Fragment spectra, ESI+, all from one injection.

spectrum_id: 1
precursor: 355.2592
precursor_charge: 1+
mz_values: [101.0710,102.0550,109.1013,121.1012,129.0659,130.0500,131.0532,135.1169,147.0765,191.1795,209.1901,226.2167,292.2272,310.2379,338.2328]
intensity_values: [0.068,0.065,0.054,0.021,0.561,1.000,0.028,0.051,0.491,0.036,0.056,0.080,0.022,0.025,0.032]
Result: Ion formula C19H35N2O4+; adduct and structure open. Likely class: Carboxylic acids and derivatives. Estimated probability 1.00. RT = 4.6 min.
Assigned peaks: 101.0710 C4H9N2O+ | 102.0550 C4H8NO2+ | 109.1013 C8H13+ | 129.0659 C5H9N2O2+ | 130.0500 C5H8NO3+ | 135.1169 C10H15+ | 147.0765 C5H11N2O3+ | 209.1901 C14H25O+ | 226.2167 C14H28NO+

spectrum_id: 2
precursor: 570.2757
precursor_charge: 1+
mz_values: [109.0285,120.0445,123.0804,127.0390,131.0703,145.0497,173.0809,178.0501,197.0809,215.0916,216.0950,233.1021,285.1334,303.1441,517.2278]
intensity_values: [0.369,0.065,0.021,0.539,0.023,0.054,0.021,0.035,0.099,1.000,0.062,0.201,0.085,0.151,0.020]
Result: C24H44NO14+; most likely C24H40O14 as [M+NH4]+. No structure assigned. Estimated probability 0.99. RT = 4.8 min.
Assigned peaks: 109.0285 C6H5O2+ | 127.0390 C6H7O3+ | 145.0497 C6H9O4+ | 197.0809 C10H13O4+ | 215.0916 C10H15O5+ | 233.1021 C10H17O6+ | 285.1334 C14H21O6+ | 303.1441 C14H23O7+

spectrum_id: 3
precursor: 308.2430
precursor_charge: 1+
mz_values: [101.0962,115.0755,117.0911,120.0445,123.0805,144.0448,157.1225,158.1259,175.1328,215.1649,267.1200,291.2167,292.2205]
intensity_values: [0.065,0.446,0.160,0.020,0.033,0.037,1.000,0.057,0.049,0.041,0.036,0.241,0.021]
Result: C15H34NO5+; most likely C15H30O5 as [M+NH4]+. No structure assigned. Estimated probability 0.98. RT = 4.7 min.
Assigned peaks: 101.0962 C6H13O+ | 115.0755 C6H11O2+ | 117.0911 C6H13O2+ | 157.1225 C9H17O2+ | 175.1328 C9H19O3+ | 215.1649 C12H23O3+ loss of C3H11NO2 | 291.2167 C15H31O5+ loss of NH3

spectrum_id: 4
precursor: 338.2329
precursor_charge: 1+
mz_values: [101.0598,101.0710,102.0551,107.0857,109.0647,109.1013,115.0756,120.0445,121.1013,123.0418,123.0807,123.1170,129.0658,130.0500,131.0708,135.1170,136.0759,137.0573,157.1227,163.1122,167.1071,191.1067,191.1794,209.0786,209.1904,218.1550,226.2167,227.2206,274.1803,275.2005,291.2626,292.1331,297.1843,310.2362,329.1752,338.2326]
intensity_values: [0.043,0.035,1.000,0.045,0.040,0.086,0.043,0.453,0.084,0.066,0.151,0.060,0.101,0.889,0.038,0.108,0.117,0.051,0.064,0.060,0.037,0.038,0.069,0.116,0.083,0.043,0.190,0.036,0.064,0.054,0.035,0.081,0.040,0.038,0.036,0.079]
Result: Ion formula C19H32NO4+; adduct and structure open. Estimated probability 0.97. RT = 4.7 min.
Assigned peaks: 101.0598 C5H9O2+ | 102.0551 C4H8NO2+ | 107.0857 C8H11+ | 109.1013 C8H13+ | 115.0756 C6H11O2+ | 120.0445 C7H6NO+ | 121.1013 C9H13+ | 123.0807 C8H11O+ | 123.1170 C9H15+ | 130.0500 C5H8NO3+ | 135.1170 C10H15+ | 136.0759 C8H10NO+ | 157.1227 C9H17O2+ | 163.1122 C11H15O+ | 191.1794 C14H23+ | 209.1904 C14H25O+ | 218.1550 C14H20NO+ | 226.2167 C14H28NO+ | 274.1803 C17H24NO2+ loss of C2H8O2 | 275.2005 C18H27O2+ loss of CH5NO2 | 338.2326 C19H32NO4+ precursor

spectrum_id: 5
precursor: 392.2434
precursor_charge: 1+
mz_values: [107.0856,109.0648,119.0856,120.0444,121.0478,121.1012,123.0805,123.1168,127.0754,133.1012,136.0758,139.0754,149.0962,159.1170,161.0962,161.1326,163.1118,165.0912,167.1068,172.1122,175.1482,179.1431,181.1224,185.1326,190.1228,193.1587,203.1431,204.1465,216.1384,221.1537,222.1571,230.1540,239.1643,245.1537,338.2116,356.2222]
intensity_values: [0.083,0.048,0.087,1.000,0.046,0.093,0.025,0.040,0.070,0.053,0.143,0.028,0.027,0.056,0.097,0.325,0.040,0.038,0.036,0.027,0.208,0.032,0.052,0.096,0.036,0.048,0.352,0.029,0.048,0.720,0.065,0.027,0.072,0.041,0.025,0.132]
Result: C22H34NO5+; most likely C22H33NO5 as [M+H]+. No structure assigned. Estimated probability 0.96. RT = 4.6 min.
Assigned peaks: 107.0856 C8H11+ | 109.0648 C7H9O+ | 119.0856 C9H11+ | 120.0444 C7H6NO+ | 121.1012 C9H13+ | 127.0754 C7H11O2+ | 133.1012 C10H13+ | 136.0758 C8H10NO+ | 159.1170 C12H15+ | 161.0962 C11H13O+ | 161.1326 C12H17+ | 163.1118 C11H15O+ | 175.1482 C13H19+ | 181.1224 C11H17O2+ | 185.1326 C14H17+ | 193.1587 C13H21O+ | 203.1431 C14H19O+ | 216.1384 C14H18NO+ | 221.1537 C14H21O2+ | 239.1643 C14H23O3+ | 245.1537 C16H21O2+ | 356.2222 C22H30NO3+ loss of 2 H2O

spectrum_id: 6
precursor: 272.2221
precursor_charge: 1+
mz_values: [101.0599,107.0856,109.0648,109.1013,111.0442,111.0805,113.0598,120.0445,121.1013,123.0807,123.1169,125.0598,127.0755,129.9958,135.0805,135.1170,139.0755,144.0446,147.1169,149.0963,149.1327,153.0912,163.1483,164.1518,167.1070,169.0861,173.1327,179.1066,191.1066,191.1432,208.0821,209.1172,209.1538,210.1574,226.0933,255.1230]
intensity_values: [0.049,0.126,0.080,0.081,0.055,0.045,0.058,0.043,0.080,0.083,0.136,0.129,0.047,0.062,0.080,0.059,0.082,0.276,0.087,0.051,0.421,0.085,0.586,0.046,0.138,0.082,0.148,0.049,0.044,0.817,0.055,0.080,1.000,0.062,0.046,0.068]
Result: Ion formula C15H30NO3+; adduct and structure open. Estimated probability 1.00. RT = 4.7 min.
Assigned peaks: 101.0599 C5H9O2+ | 107.0856 C8H11+ | 109.0648 C7H9O+ | 109.1013 C8H13+ | 111.0442 C6H7O2+ | 111.0805 C7H11O+ | 113.0598 C6H9O2+ | 121.1013 C9H13+ | 123.0807 C8H11O+ | 123.1169 C9H15+ | 125.0598 C7H9O2+ | 127.0755 C7H11O2+ | 135.0805 C9H11O+ | 135.1170 C10H15+ | 139.0755 C8H11O2+ | 147.1169 C11H15+ | 149.0963 C10H13O+ | 149.1327 C11H17+ | 163.1483 C12H19+ | 173.1327 C13H17+ loss of C2H13NO3 | 191.1432 C13H19O+ loss of C2H11NO2 | 209.1538 C13H21O2+ loss of C2H9NO

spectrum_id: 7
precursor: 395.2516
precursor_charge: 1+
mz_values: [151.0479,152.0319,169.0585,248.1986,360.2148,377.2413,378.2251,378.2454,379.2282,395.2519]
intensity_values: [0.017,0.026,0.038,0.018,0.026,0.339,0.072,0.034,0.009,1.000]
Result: C19H36N2NaO5+; most likely C19H36N2O5 as [M+Na]+. No structure assigned. Likely class: Carboxylic acids and derivatives. Estimated probability 0.99. RT = 4.6 min.
Ranked candidates for C19H36N2O5 [M+Na]+: 3-hydroxytetradecanoyl glutamine, CCCCCCCCCCCC(O)CC(=O)NC(CCC(N)=O)C(=O)O (in silico): 0.12 | not listed: 0.88
Assigned peaks: 151.0479 C5H8N2NaO2+ | 152.0319 C5H7NNaO3+ | 169.0585 C5H10N2NaO3+ | 248.1986 C14H27NNaO+ | 377.2413 C19H34N2NaO4+ loss of H2O | 378.2251 C19H33NNaO5+ loss of NH3 | 395.2519 C19H36N2NaO5+ precursor

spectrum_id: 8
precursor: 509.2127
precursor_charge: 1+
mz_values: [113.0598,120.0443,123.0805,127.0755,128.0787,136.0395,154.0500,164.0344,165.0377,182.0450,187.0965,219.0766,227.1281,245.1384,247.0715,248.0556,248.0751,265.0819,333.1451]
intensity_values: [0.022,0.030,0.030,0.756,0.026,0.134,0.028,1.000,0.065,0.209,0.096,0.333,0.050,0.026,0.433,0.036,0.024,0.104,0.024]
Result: Ion formula C24H33N2O10+; adduct and structure open. Estimated probability 0.98. RT = 4.7 min.
Assigned peaks: 127.0755 C7H11O2+ | 136.0395 C7H6NO2+ | 164.0344 C8H6NO3+ | 182.0450 C8H8NO4+ | 187.0965 C9H15O4+ | 219.0766 C11H11N2O3+ | 227.1281 C12H19O4+ | 247.0715 C12H11N2O4+ | 265.0819 C12H13N2O5+

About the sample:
Source: Streptomyces sp.
Acquired on: Q Exactive
Method: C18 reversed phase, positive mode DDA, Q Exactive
Time: 14 days
Material: culture extract
Extract: methanol
Medium: ISP-2 agar
Data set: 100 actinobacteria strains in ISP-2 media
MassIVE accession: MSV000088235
